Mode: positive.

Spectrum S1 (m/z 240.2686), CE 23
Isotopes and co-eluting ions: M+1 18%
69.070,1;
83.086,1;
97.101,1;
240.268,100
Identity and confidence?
The ion is C16H34N+. Observed at 7.0 min.
Peak formulas, by exact mass: 69.070 = C5H9+ | 83.086 = C6H11+ | 97.101 = C7H13+ | 240.268 = precursor

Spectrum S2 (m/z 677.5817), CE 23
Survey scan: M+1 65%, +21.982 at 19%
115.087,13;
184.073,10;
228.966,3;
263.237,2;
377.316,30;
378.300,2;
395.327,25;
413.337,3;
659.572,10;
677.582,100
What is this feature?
Best formula C41H76N2O5 as [M+H]+; not identified further. Observed at 6.9 min.
Peak formulas, by exact mass: 115.087 = C5H11N2O+ | 184.073 = C9H12O4+• | 263.237 = C18H31O+ | 377.316 = C23H41N2O2+ | 378.300 = C23H40NO3+ | 395.327 = C23H43N2O3+ | 413.337 = C23H45N2O4+ | 659.572 = C41H75N2O4+ | 677.582 = precursor

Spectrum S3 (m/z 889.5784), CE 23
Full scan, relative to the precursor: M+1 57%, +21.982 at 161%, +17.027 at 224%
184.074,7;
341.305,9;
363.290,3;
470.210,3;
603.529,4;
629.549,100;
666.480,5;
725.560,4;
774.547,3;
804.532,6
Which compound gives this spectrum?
[M+H]+ of PI 38:3, C47H85O13P. Observed at 6.9 min.
Peak formulas, by exact mass: 341.305 = C21H41O3+ | 629.549 = C41H73O4+

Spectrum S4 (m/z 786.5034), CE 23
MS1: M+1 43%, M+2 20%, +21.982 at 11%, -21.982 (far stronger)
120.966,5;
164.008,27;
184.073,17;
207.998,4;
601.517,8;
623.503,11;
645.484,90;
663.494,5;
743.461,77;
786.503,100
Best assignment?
The ion is C43H74NNaO8P+. Observed at 7.1 min.
Peak formulas, by exact mass: 164.008 = C2H8NNaO4P+ | 207.998 = C3H8NNaO6P+ | 623.503 = C41H67O4+ | 645.484 = C41H66NaO4+ | 743.461 = C41H69NaO8P+ | 786.503 = precursor

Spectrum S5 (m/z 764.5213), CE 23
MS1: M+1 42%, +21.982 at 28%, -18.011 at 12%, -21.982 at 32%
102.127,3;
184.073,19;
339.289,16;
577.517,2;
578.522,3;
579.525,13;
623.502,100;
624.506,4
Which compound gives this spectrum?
The ion is C43H75NO8P+. Class: Glycerophospholipids. Observed at 7.0 min.
Peak formulas, by exact mass: 184.073 = C5H15NO4P+ | 339.289 = C21H39O3+ | 623.502 = C41H67O4+

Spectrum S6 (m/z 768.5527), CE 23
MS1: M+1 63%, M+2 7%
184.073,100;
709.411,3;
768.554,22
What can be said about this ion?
C43H79NO8P+; most likely C43H78NO8P as [M+H]+. No structure assigned. Observed at 6.9 min.
Peak formulas, by exact mass: 184.073 = C5H15NO4P+ | 768.554 = precursor

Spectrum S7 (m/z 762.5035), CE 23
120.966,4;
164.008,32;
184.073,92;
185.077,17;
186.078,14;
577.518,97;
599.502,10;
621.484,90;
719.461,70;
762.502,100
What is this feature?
The ion is C41H74NNaO8P+. This ion alone may not settle the call. Observed at 7.1 min.
Peak formulas, by exact mass: 164.008 = C2H8NNaO4P+ | 621.484 = C39H66NaO4+ | 719.461 = C39H69NaO8P+ | 762.502 = precursor

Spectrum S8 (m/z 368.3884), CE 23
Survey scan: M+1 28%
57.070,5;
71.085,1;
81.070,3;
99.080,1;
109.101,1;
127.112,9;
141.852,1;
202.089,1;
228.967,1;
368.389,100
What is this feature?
Tentative composition C24H50NO+. Observed at 7.0 min.
Peak formulas, by exact mass: 57.070 = C4H9+ | 71.085 = C5H11+ | 81.070 = C6H9+ | 99.080 = C6H11O+ | 109.101 = C8H13+ | 127.112 = C8H15O+ | 368.389 = precursor

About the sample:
Species: Homo sapiens
Mass spectrometer: Thermo Orbitrap Exploris 240
Sample metadata: strain: HFF-hTERT fibroblasts; treatment: mock infection; time: 24 hours post infection; material: cultured fibroblast cells; infection status: Uninfected; sample source: Primary human fibroblast cells (HFF)
Dataset: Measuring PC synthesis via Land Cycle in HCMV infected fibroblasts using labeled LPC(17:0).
